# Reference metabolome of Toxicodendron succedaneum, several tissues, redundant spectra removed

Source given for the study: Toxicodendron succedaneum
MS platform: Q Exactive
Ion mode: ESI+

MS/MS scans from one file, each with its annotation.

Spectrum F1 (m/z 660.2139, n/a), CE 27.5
• 103.0548 : 6.8 <C8H7+>
• 120.0811 : 100.0
• 153.0184 : 15.4 <C7H5O4+>
• 166.0865 : 47.6 <C9H12NO2+>
• 315.0719 : 5.2 <C13H15O9+>
Result: Formula only (level 4): ion C28H38NO17+; adduct uncertain.

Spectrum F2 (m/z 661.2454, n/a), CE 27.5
• 126.0916 : 5.5 <C7H12NO+>
• 152.0706 : 12.2 <C8H10NO2+>
• 166.0501 : 22.2 <C8H8NO3+>
• 176.0344 : 4.7 <C9H6NO3+>
• 182.0451 : 5.4 <C8H8NO4+>
• 271.1073 : 7.8 <C15H15N2O3+>
• 283.1079 : 28.9 <C16H15N2O3+>
• 289.1182 : 4.0 <C15H17N2O4+>
• 301.1182 : 20.5 <C16H17N2O4+>
• 319.1290 : 100.0 <C16H19N2O5+>
• 481.1818 : 10.4 <C22H29N2O10+>
Result: C28H41N2O16+; most likely C28H40N2O16 as [M+H]+. No structure assigned.

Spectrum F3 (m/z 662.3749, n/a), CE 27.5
• 55.0551 : 25.0 <C4H7+>
• 57.0344 : 20.4 <C3H5O+>
• 67.0551 : 47.2 <C5H7+>
• 69.0707 : 13.5 <C5H9+>
• 79.0550 : 47.9 <C6H7+>
• 81.0342 : 58.4 <C5H5O+>
• 81.0706 : 32.8 <C6H9+>
• 83.0499 : 15.5 <C5H7O+>
• 83.0863 : 21.6 <C6H11+>
• 85.0291 : 17.5 <C4H5O2+>
• 91.0548 : 36.4 <C7H7+>
• 93.0705 : 45.0 <C7H9+>
• 95.0498 : 23.4 <C6H7O+>
• 95.0860 : 13.3 <C7H11+>
• 105.0703 : 22.2 <C8H9+>
• 107.0860 : 32.5 <C8H11+>
• 119.0860 : 19.5 <C9H11+>
• 121.1016 : 11.6 <C9H13+>
• 135.1169 : 33.4 <C10H15+>
• 175.1123 : 12.9 <C12H15O+>
• 184.0733 : 22.0 <C9H12O4+•>
• 193.1226 : 36.6 <C12H17O2+>
• 211.1330 : 49.2 <C12H19O3+>
• 255.1592 : 80.5 <C14H23O4+>
• 267.1591 : 28.2 <C15H23O4+>
• 285.1703 : 32.7 <C15H25O5+>
• 447.2742 : 71.4
• 465.2850 : 100.0 <C26H41O7+>
Result: C32H56NO13+; most likely C32H52O13 as [M+NH4]+. No structure assigned.

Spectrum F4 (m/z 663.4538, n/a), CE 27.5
• 57.0708 : 50.4
• 91.0549 : 6.7
• 147.1170 : 6.9
• 153.0701 : 4.3
• 233.0361 : 6.1
• 251.0471 : 16.5
• 327.0782 : 100.0 <C18H16O4P+>
• 383.1409 : 74.2 <C22H24O4P+>
• 439.2037 : 62.3 <C26H32O4P+>
• 495.2664 : 72.1 <C30H40O4P+>
• 551.3289 : 87.4 <C34H48O4P+>
• 607.3913 : 56.0 <C38H56O4P+ loss of C4H8>
• 663.4540 : 10.3 <precursor>
Result: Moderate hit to Tris(2,4-di-tert-butylphenyl)phosphate, O(c1ccc(C(C)(C)C)cc1C(C)(C)C)P(=O)(Oc1ccc(C(C)(C)C)cc1C(C)(C)C)Oc1ccc(C(C)(C)C)cc1C(C)(C)C; C42H63O4P as [M+H]+. The formula is firmer than the structure.

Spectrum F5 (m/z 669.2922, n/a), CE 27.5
• 419.1848 : 4.2
• 433.2057 : 4.5
• 445.2037 : 14.5 <C29H25N4O+>
• 447.1724 : 5.4 <C29H23N2O3+>
• 459.2243 : 8.7 <C23H31N4O6+>
• 460.2281 : 19.8 <C32H30NO2+>
• 472.2251 : 4.5
• 473.2401 : 8.1 <C24H33N4O6+>
• 474.2393 : 9.8 <C28H32N3O4+>
• 476.2248 : 4.9
• 487.2143 : 4.9 <C31H27N4O2+>
• 488.2239 : 7.4 <C33H30NO3+>
• 499.2178 : 4.7
• 501.2318 : 12.7 <C34H31NO3+•>
• 518.1929 : 24.2 <C28H28N3O7+>
• 529.2236 : 4.7 <C32H33O7+>
• 531.2404 : 11.9
• 533.2567 : 9.5 <C33H33N4O3+>
• 549.2506 : 6.1
• 561.2500 : 64.8
• 577.2455 : 5.3 <C34H33N4O5+ loss of C3H8O3>
• 587.2311 : 8.6
• 593.2772 : 8.2 <C35H37N4O5+ loss of C2H4O3>
• 605.2396 : 100.0 <C35H33N4O6+ loss of C2H8O2>
• 609.2717 : 13.0 <C35H37N4O6+ loss of C2H4O2>
• 619.2556 : 7.4 <C36H35N4O6+ loss of CH6O2>
• 637.2658 : 54.6 <C36H37N4O7+ loss of CH4O>
• 669.2934 : 6.2 <precursor>
Result: C37H41N4O8+; most likely C37H40N4O8 as [M+H]+. No structure assigned.

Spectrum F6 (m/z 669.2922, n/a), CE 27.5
• 57.0707 : 5.8 <C4H9+>
• 67.0550 : 5.6 <C5H7+>
• 79.0551 : 7.0 <C6H7+>
• 81.0344 : 7.2 <C5H5O+>
• 81.0703 : 8.3 <C6H9+>
• 91.0549 : 5.7 <C7H7+>
• 93.0706 : 4.5 <C7H9+>
• 202.0502 : 12.9 <C11H8NO3+>
• 234.0763 : 13.3 <C12H12NO4+>
• 286.1343 : 4.6 <C19H16N3+>
• 403.1903 : 4.7 <C26H27O4+>
• 416.1980 : 4.5 <C25H26N3O3+>
• 417.2063 : 6.5 <C27H29O4+>
• 489.1935 : 5.9 <C30H25N4O3+>
• 491.2079 : 5.9
• 501.2290 : 5.4
• 507.2062 : 7.2 <C35H27N2O2+>
• 521.2191 : 10.0
• 559.2324 : 9.2
• 561.2520 : 9.2
• 563.2289 : 9.6 <C33H31N4O5+>
• 564.2344 : 9.2 <C30H34N3O8+>
• 605.2396 : 6.3 <C35H33N4O6+ loss of C2H8O2>
• 619.2559 : 38.3 <C36H35N4O6+ loss of CH6O2>
• 620.2608 : 5.8
• 637.2657 : 55.3 <C36H37N4O7+ loss of CH4O>
• 651.2816 : 100.0 <C37H39N4O7+ loss of H2O>
• 652.2818 : 4.6
Result: C37H41N4O8+; most likely C37H40N4O8 as [M+H]+. No structure assigned.
Structure candidates for C37H40N4O8 [M+H]+, most likely first: C=Cc1c(C)c2cc3nc(c4c5nc(cc6[nH]c(cc1[nH]2)c(C)c6CC)C(C)=C5C(=O)OC4(O)C(=O)OC)C(CCC(=O)OCCO)C3C: 0.10; none of these: 0.90

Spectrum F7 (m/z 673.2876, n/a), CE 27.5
• 67.0551 : 5.4 <C5H7+>
• 81.0707 : 5.1 <C6H9+>
• 110.0969 : 8.9 <C7H12N+>
• 120.0811 : 6.7 <C8H10N+>
• 138.0915 : 10.0 <C8H12NO+>
• 166.0866 : 11.3 <C9H12NO2+>
• 237.1025 : 16.9 <C15H13N2O+>
• 249.1024 : 13.4 <C16H13N2O+>
• 264.0894 : 9.5
• 265.0976 : 8.3 <C16H13N2O2+>
• 277.0977 : 11.1 <C17H13N2O2+>
• 279.1129 : 11.2 <C17H15N2O2+>
• 293.0928 : 40.3 <C17H13N2O3+>
• 305.0921 : 8.4 <C18H13N2O3+>
• 307.1084 : 9.3 <C18H15N2O3+>
• 323.1021 : 5.3 <C18H15N2O4+>
• 333.0866 : 5.5 <C19H13N2O4+>
• 339.1344 : 6.8 <C19H19N2O4+>
• 351.0977 : 21.0 <C19H15N2O5+>
• 383.1253 : 5.2 <C20H19N2O6+>
• 397.1410 : 6.0 <C21H21N2O6+>
• 446.1710 : 11.2 <C25H24N3O5+>
• 456.1549 : 7.4 <C26H22N3O5+>
• 478.1979 : 10.2 <C26H28N3O6+>
• 550.2191 : 51.4 <C29H32N3O8+>
• 551.2267 : 100.0
• 552.2284 : 5.1
• 641.2619 : 11.4 <C35H37N4O8+ loss of CH4O>
Result: C36H41N4O9+; most likely C36H40N4O9 as [M+H]+. No structure assigned.

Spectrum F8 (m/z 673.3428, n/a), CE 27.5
• 55.0552 : 17.3 <C4H7+>
• 57.0344 : 19.3 <C3H5O+>
• 67.0551 : 73.8 <C5H7+>
• 69.0343 : 28.8 <C4H5O+>
• 73.0293 : 25.0 <C3H5O2+>
• 79.0550 : 29.3 <C6H7+>
• 81.0342 : 59.7 <C5H5O+>
• 81.0706 : 24.8 <C6H9+>
• 83.0498 : 17.9 <C5H7O+>
• 83.0863 : 17.2 <C6H11+>
• 85.0291 : 39.6 <C4H5O2+>
• 91.0548 : 25.4 <C7H7+>
• 93.0704 : 14.9 <C7H9+>
• 95.0497 : 24.0 <C6H7O+>
• 97.0291 : 21.1 <C5H5O2+>
• 105.0704 : 13.9 <C8H9+>
• 107.0497 : 20.0 <C7H7O+>
• 109.1016 : 56.8 <C8H13+>
• 119.0858 : 18.1 <C9H11+>
• 147.1172 : 13.2 <C11H15+>
• 193.1226 : 34.7 <C12H17O2+>
• 211.1329 : 50.0 <C12H19O3+>
• 229.1437 : 55.1 <C12H21O4+>
• 267.1592 : 16.8 <C15H23O4+>
• 285.1697 : 26.5 <C15H25O5+>
• 421.2576 : 15.5
• 439.2695 : 100.0 <C24H39O7+>
• 673.3406 : 38.0 <precursor>
Result: Ion formula C33H53O14+; adduct and structure open.

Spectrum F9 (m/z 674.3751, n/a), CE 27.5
• 55.0552 : 10.2 <C4H7+>
• 57.0345 : 7.7 <C3H5O+>
• 67.0551 : 21.7 <C5H7+>
• 69.0708 : 7.0 <C5H9+>
• 79.0550 : 20.3 <C6H7+>
• 81.0343 : 12.3 <C5H5O+>
• 81.0706 : 28.3 <C6H9+>
• 83.0499 : 7.6 <C5H7O+>
• 83.0862 : 11.1 <C6H11+>
• 85.0292 : 6.3 <C4H5O2+>
• 91.0549 : 14.1 <C7H7+>
• 93.0705 : 26.2 <C7H9+>
• 95.0497 : 5.9 <C6H7O+>
• 95.0862 : 9.3 <C7H11+>
• 105.0704 : 7.9 <C8H9+>
• 107.0860 : 15.1 <C8H11+>
• 119.0858 : 6.1 <C9H11+>
• 121.1015 : 6.7 <C9H13+>
• 133.1015 : 5.7 <C10H13+>
• 135.1169 : 8.1 <C10H15+>
• 145.1013 : 8.3 <C11H13+>
• 149.1326 : 5.4 <C11H17+>
• 163.1118 : 11.8 <C11H15O+>
• 267.1594 : 9.1 <C15H23O4+>
• 269.1750 : 31.2 <C15H25O4+>
• 283.1541 : 44.8 <C15H23O5+>
• 459.2750 : 5.9
• 477.2851 : 100.0 <C27H41O7+>
Result: C33H56NO13+; most likely C33H52O13 as [M+NH4]+. No structure assigned.

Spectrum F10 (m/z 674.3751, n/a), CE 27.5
• 55.0551 : 10.1 <C4H7+>
• 57.0345 : 8.7 <C3H5O+>
• 67.0551 : 25.1 <C5H7+>
• 69.0707 : 9.4 <C5H9+>
• 79.0550 : 22.2 <C6H7+>
• 81.0342 : 6.4 <C5H5O+>
• 81.0706 : 34.9 <C6H9+>
• 83.0136 : 5.2 <C4H3O2+>
• 83.0498 : 7.8 <C5H7O+>
• 83.0863 : 9.8 <C6H11+>
• 91.0549 : 13.9 <C7H7+>
• 93.0705 : 31.8 <C7H9+>
• 95.0861 : 10.6 <C7H11+>
• 97.0654 : 6.3 <C6H9O+>
• 105.0703 : 6.1 <C8H9+>
• 107.0861 : 18.0 <C8H11+>
• 117.0703 : 7.0 <C9H9+>
• 121.1015 : 10.7 <C9H13+>
• 131.0860 : 4.7 <C10H11+>
• 135.1170 : 11.6 <C10H15+>
• 145.1013 : 8.7 <C11H13+>
• 149.1326 : 11.2 <C11H17+>
• 159.1169 : 6.1 <C12H15+>
• 163.1119 : 10.8 <C11H15O+>
• 195.1386 : 5.5 <C12H19O2+>
• 269.1750 : 49.2 <C15H25O4+>
• 283.1542 : 42.3 <C15H23O5+>
• 477.2851 : 100.0 <C27H41O7+>
Result: C33H56NO13+; most likely C33H52O13 as [M+NH4]+. No structure assigned.

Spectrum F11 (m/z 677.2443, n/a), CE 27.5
• 95.0861 : 6.9 <C7H11+>
• 107.0860 : 4.1 <C8H11+>
• 109.1016 : 18.2 <C8H13+>
• 119.0859 : 8.4 <C9H11+>
• 133.1014 : 4.1 <C10H13+>
• 135.1170 : 20.1 <C10H15+>
• 153.0184 : 100.0 <C7H5O4+>
• 175.1483 : 8.6 <C13H19+>
• 193.1589 : 13.4 <C13H21O+>
• 211.1694 : 11.4 <C13H23O2+>
• 305.0292 : 16.4 <C14H9O8+>
Result: Ion formula C33H41O15+; adduct and structure open.

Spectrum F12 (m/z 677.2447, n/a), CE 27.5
• 97.0290 : 7.1 <C5H5O2+>
• 109.0289 : 4.2 <C6H5O2+>
• 109.1016 : 8.0 <C8H13+>
• 127.0393 : 7.8 <C6H7O3+>
• 135.1170 : 9.2 <C10H15+>
• 143.0341 : 4.2 <C6H7O4+>
• 153.0184 : 100.0 <C7H5O4+>
• 171.0291 : 14.5 <C7H7O5+>
• 193.1588 : 5.2 <C13H21O+>
• 211.1698 : 4.2 <C13H23O2+>
• 297.0605 : 5.3 <C13H13O8+>
Result: Ion formula C33H41O15+; adduct and structure open.

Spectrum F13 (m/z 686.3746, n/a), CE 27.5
• 55.0551 : 9.4 <C4H7+>
• 67.0551 : 24.4 <C5H7+>
• 69.0707 : 8.1 <C5H9+>
• 79.0550 : 35.5 <C6H7+>
• 81.0343 : 6.7 <C5H5O+>
• 81.0706 : 25.8 <C6H9+>
• 83.0498 : 7.4 <C5H7O+>
• 83.0862 : 7.0 <C6H11+>
• 91.0548 : 23.5 <C7H7+>
• 93.0705 : 36.8 <C7H9+>
• 95.0497 : 9.9 <C6H7O+>
• 95.0861 : 24.4 <C7H11+>
• 105.0704 : 20.0 <C8H9+>
• 107.0497 : 7.8 <C7H7O+>
• 107.0859 : 18.2 <C8H11+>
• 119.0859 : 15.5 <C9H11+>
• 121.1014 : 7.7 <C9H13+>
• 133.1013 : 6.8 <C10H13+>
• 135.1170 : 24.9 <C10H15+>
• 145.1012 : 18.1 <C11H13+>
• 147.1171 : 12.5 <C11H15+>
• 163.1118 : 34.4 <C11H15O+>
• 171.1176 : 8.0 <C13H15+>
• 181.1227 : 7.1 <C11H17O2+>
• 227.1279 : 34.7 <C12H19O4+>
• 281.1749 : 60.7 <C16H25O4+>
• 283.1542 : 32.4 <C15H23O5+>
• 489.2850 : 100.0 <C28H41O7+>
Result: C34H56NO13+; most likely C34H52O13 as [M+NH4]+. No structure assigned.

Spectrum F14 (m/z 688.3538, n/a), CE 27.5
• 55.0188 : 5.9 <C3H3O+>
• 55.0551 : 12.2 <C4H7+>
• 57.0344 : 8.5 <C3H5O+>
• 67.0551 : 10.3 <C5H7+>
• 79.0550 : 16.0 <C6H7+>
• 81.0342 : 9.1 <C5H5O+>
• 81.0706 : 13.2 <C6H9+>
• 83.0134 : 7.5 <C4H3O2+>
• 83.0498 : 10.5 <C5H7O+>
• 83.0863 : 9.2 <C6H11+>
• 85.0291 : 6.5 <C4H5O2+>
• 91.0549 : 10.0 <C7H7+>
• 93.0704 : 19.6 <C7H9+>
• 95.0496 : 6.1 <C6H7O+>
• 105.0704 : 7.3 <C8H9+>
• 107.0497 : 6.6 <C7H7O+>
• 107.0860 : 9.6 <C8H11+>
• 109.0654 : 6.5 <C7H9O+>
• 117.0702 : 7.0 <C9H9+>
• 119.0858 : 6.7 <C9H11+>
• 121.1014 : 5.8 <C9H13+>
• 123.0809 : 6.1 <C8H11O+>
• 135.1169 : 8.3 <C10H15+>
• 145.1012 : 12.0 <C11H13+>
• 163.1118 : 21.1 <C11H15O+>
• 209.1173 : 6.8 <C12H17O3+>
• 283.1541 : 100.0 <C15H23O5+>
• 491.2640 : 47.6 <C27H39O8+>
Result: C33H54NO14+; most likely C33H50O14 as [M+NH4]+. No structure assigned.

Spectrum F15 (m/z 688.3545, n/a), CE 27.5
• 55.0187 : 5.9 <C3H3O+>
• 55.0551 : 9.9 <C4H7+>
• 57.0344 : 7.7 <C3H5O+>
• 67.0551 : 13.8 <C5H7+>
• 79.0550 : 20.7 <C6H7+>
• 81.0342 : 9.5 <C5H5O+>
• 81.0706 : 18.1 <C6H9+>
• 83.0136 : 5.0 <C4H3O2+>
• 83.0498 : 8.4 <C5H7O+>
• 83.0862 : 7.7 <C6H11+>
• 91.0549 : 10.9 <C7H7+>
• 93.0705 : 25.4 <C7H9+>
• 95.0499 : 6.4 <C6H7O+>
• 95.0861 : 24.0 <C7H11+>
• 105.0704 : 7.6 <C8H9+>
• 107.0496 : 8.8 <C7H7O+>
• 107.0860 : 17.8 <C8H11+>
• 117.0704 : 7.6 <C9H9+>
• 119.0860 : 8.6 <C9H11+>
• 121.0650 : 4.9 <C8H9O+>
• 121.1015 : 10.5 <C9H13+>
• 135.1170 : 30.0 <C10H15+>
• 145.1013 : 22.2 <C11H13+>
• 163.1119 : 43.8 <C11H15O+>
• 181.1223 : 5.4 <C11H17O2+>
• 227.1281 : 38.5 <C12H19O4+>
• 283.1542 : 100.0 <C15H23O5+>
• 491.2640 : 79.9 <C27H39O8+>
Result: C33H54NO14+; most likely C33H50O14 as [M+NH4]+. No structure assigned.

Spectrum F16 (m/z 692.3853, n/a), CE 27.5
• 55.0552 : 30.8 <C4H7+>
• 57.0344 : 22.1 <C3H5O+>
• 67.0551 : 82.3 <C5H7+>
• 69.0707 : 26.6 <C5H9+>
• 79.0550 : 50.9 <C6H7+>
• 81.0342 : 22.5 <C5H5O+>
• 81.0706 : 89.5 <C6H9+>
• 83.0499 : 17.4 <C5H7O+>
• 83.0863 : 21.6 <C6H11+>
• 91.0549 : 39.3 <C7H7+>
• 93.0705 : 56.8 <C7H9+>
• 95.0497 : 18.7 <C6H7O+>
• 95.0861 : 27.8 <C7H11+>
• 97.0655 : 16.3 <C6H9O+>
• 105.0704 : 17.0 <C8H9+>
• 107.0860 : 35.2 <C8H11+>
• 121.1014 : 17.8 <C9H13+>
• 129.0549 : 21.4 <C6H9O3+>
• 133.1012 : 17.5 <C10H13+>
• 135.1170 : 14.3 <C10H15+>
• 149.1327 : 28.9 <C11H17+>
• 195.1381 : 18.5 <C12H19O2+>
• 227.1282 : 14.5 <C12H19O4+>
• 269.1750 : 70.5 <C15H25O4+>
• 301.1648 : 51.0 <C15H25O6+>
• 423.2737 : 19.4 <C24H39O6+>
• 477.2851 : 23.0
• 495.2956 : 100.0 <C27H43O8+>
Result: C33H58NO14+; most likely C33H54O14 as [M+NH4]+. No structure assigned.

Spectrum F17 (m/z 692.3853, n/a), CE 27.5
• 55.0551 : 36.0 <C4H7+>
• 57.0344 : 22.8 <C3H5O+>
• 67.0551 : 100.0 <C5H7+>
• 69.0707 : 20.0 <C5H9+>
• 79.0550 : 44.5 <C6H7+>
• 81.0344 : 17.5 <C5H5O+>
• 81.0706 : 79.7 <C6H9+>
• 83.0863 : 25.9 <C6H11+>
• 85.0291 : 17.4 <C4H5O2+>
• 91.0549 : 27.2 <C7H7+>
• 93.0705 : 41.1 <C7H9+>
• 95.0861 : 22.5 <C7H11+>
• 97.1018 : 13.9 <C7H13+>
• 107.0860 : 28.5 <C8H11+>
• 109.1017 : 58.3 <C8H13+>
• 119.0859 : 11.0 <C9H11+>
• 121.1016 : 12.6 <C9H13+>
• 125.0962 : 15.6 <C8H13O+>
• 133.1012 : 14.3 <C10H13+>
• 149.1328 : 16.3 <C11H17+>
• 173.1180 : 11.2 <C9H17O3+>
• 195.1382 : 16.1 <C12H19O2+>
• 229.1437 : 53.7 <C12H21O4+>
• 269.1750 : 57.5 <C15H25O4+>
• 301.1646 : 19.4 <C15H25O6+>
• 423.2748 : 33.2 <C24H39O6+>
• 495.2954 : 56.5 <C27H43O8+>
• 513.3069 : 25.5 <C27H45O9+>
Result: C33H58NO14+; most likely C33H54O14 as [M+NH4]+. No structure assigned.

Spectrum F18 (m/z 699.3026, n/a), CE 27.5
• 473.1976 : 4.7
• 487.2203 : 5.2 <C24H31N4O7+>
• 501.1933 : 8.0 <C30H29O7+>
• 515.2089 : 9.4 <C31H31O7+>
• 516.2165 : 9.6
• 575.2281 : 10.5 <C33H35O9+>
• 607.2547 : 5.9 <C35H35N4O6+ loss of C3H8O3>
• 635.2505 : 100.0 <C36H35N4O7+ loss of C2H8O2>
• 636.2551 : 6.8
• 649.2673 : 12.3 <C37H37N4O7+ loss of CH6O2>
• 667.2765 : 9.4 <C37H39N4O8+ loss of CH4O>
Result: C38H43N4O9+; most likely C38H42N4O9 as [M+H]+. No structure assigned. Likely class: Tetrapyrroles and derivatives.
Structure candidates for C38H42N4O9 [M+H]+, most likely first: COC(=O)CCC1=C(CC(=O)OC)c2cc3[nH]c(cc4nc(cc5[nH]c(cc1n2)c(CCC(=O)OC)c5CC(=O)OC)C(C)(C)C4=O)c(C)c3C: 0.09; COC(=O)CCC1=C(CC(=O)OC)c2cc3[nH]c(cc4nc(cc5[nH]c(cc1n2)c(CCC(=O)OC)c5CC(=O)OC)C(=O)C4(C)C)c(C)c3C: 0.05; CCc1c(C)c2cc3[nH]c(cc4nc(c(C(=O)C(=O)OC)c5nc(cc1[nH]2)C(C)=C5C(=O)OC)C(CCC(=O)OC)C4C)c(C)c3CC(=O)OC (in silico): 0.05; CCc1c(C)c2cc3[nH]c(cc4nc(c(C(C(=O)OC)C(=O)OC)c5nc(cc1[nH]2)C(C)=C5C(=O)OC)C(CCC(=O)OC)C4C)c(C)c3C=O (in silico): 0.04; none of these: 0.77

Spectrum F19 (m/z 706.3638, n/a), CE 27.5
• 55.0551 : 27.9 <C4H7+>
• 57.0344 : 16.0 <C3H5O+>
• 67.0551 : 29.4 <C5H7+>
• 79.0549 : 28.1 <C6H7+>
• 81.0342 : 58.1 <C5H5O+>
• 81.0706 : 35.7 <C6H9+>
• 83.0499 : 15.9 <C5H7O+>
• 83.0862 : 25.1 <C6H11+>
• 85.0291 : 20.7 <C4H5O2+>
• 91.0549 : 43.4 <C7H7+>
• 93.0705 : 33.1 <C7H9+>
• 95.0497 : 26.7 <C6H7O+>
• 99.0081 : 15.1 <C4H3O3+>
• 105.0704 : 29.8 <C8H9+>
• 107.0861 : 14.5 <C8H11+>
• 111.0810 : 12.8 <C7H11O+>
• 119.0859 : 24.3 <C9H11+>
• 133.1013 : 38.9 <C10H13+>
• 147.1169 : 13.9 <C11H15+>
• 161.0962 : 13.4 <C11H13O+>
• 193.1226 : 35.8 <C12H17O2+>
• 211.1329 : 53.5 <C12H19O3+>
• 267.1591 : 24.1 <C15H23O4+>
• 285.1698 : 42.9 <C15H25O5+>
• 299.1488 : 53.7 <C15H23O6+>
• 491.2637 : 17.9
• 509.2751 : 100.0 <C27H41O9+>
• 549.2053 : 14.8 <C23H35NO14+•>
Result: C33H56NO15+; most likely C33H52O15 as [M+NH4]+. No structure assigned.

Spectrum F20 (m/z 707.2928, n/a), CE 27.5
• 108.0815 : 6.0 <C7H10N+>
• 110.0969 : 10.7 <C7H12N+>
• 120.0813 : 7.7 <C8H10N+>
• 138.0915 : 11.4 <C8H12NO+>
• 166.0864 : 14.2 <C9H12NO2+>
• 237.1027 : 13.5 <C15H13N2O+>
• 249.1025 : 18.1 <C16H13N2O+>
• 265.0970 : 13.8 <C16H13N2O2+>
• 277.0974 : 13.3 <C17H13N2O2+>
• 278.1048 : 7.0
• 279.1131 : 10.9 <C17H15N2O2+>
• 293.0924 : 19.4 <C17H13N2O3+>
• 307.1075 : 8.1 <C18H15N2O3+>
• 337.1179 : 6.9 <C19H17N2O4+>
• 339.1340 : 15.2 <C19H19N2O4+>
• 351.0978 : 11.3 <C19H15N2O5+>
• 397.1396 : 18.6 <C21H21N2O6+>
• 446.1706 : 7.6 <C25H24N3O5+>
• 472.1483 : 11.6 <C23H24N2O9+•>
• 492.1754 : 8.9
• 518.1929 : 7.9 <C28H28N3O7+>
• 524.2411 : 9.0 <C28H34N3O7+>
• 550.2188 : 100.0 <C29H32N3O8+>
• 551.2260 : 41.8 <C26H35N2O11+>
• 568.2295 : 30.2 <C29H34N3O9+>
• 625.2259 : 6.7
• 657.2561 : 19.0 <C35H37N4O9+ loss of CH6O2>
• 675.2673 : 6.4 <C35H39N4O10+ loss of CH4O>
Result: C36H43N4O11+; most likely C36H42N4O11 as [M+H]+. No structure assigned.

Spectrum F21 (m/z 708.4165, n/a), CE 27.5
• 55.0552 : 21.4 <C4H7+>
• 67.0551 : 70.4 <C5H7+>
• 71.0500 : 26.9 <C4H7O+>
• 79.0550 : 37.2 <C6H7+>
• 81.0342 : 48.5 <C5H5O+>
• 81.0706 : 100.0 <C6H9+>
• 83.0498 : 15.4 <C5H7O+>
• 83.0862 : 24.8 <C6H11+>
• 85.0292 : 19.6 <C4H5O2+>
• 91.0549 : 49.3 <C7H7+>
• 93.0705 : 34.5 <C7H9+>
• 95.0497 : 23.7 <C6H7O+>
• 95.0862 : 19.8 <C7H11+>
• 105.0704 : 29.0 <C8H9+>
• 107.0860 : 19.0 <C8H11+>
• 119.0858 : 20.5 <C9H11+>
• 133.1013 : 26.4 <C10H13+>
• 193.1226 : 31.6 <C12H17O2+>
• 211.1329 : 27.9 <C12H19O3+>
• 267.1595 : 22.5 <C15H23O4+>
• 269.1745 : 19.7 <C15H25O4+>
• 285.1700 : 17.8 <C15H25O5+>
• 301.2014 : 17.9 <C16H29O5+>
• 435.2744 : 31.7
• 453.2849 : 62.6 <C25H41O7+>
• 461.2901 : 56.1
• 479.3007 : 49.7
• 511.3294 : 39.9 <C31H45NO5+•>
Result: Ion formula C34H62NO14+; adduct and structure open.

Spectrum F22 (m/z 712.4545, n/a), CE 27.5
• 60.0816 : 6.9 <C3H10N+>
• 71.0737 : 4.0
• 86.0971 : 33.8 <C5H12N+>
• 125.0001 : 23.8 <C2H6O4P+>
• 184.0734 : 100.0 <C5H15NO4P+>
Result: Ion formula C38H67NO9P+; adduct and structure open.
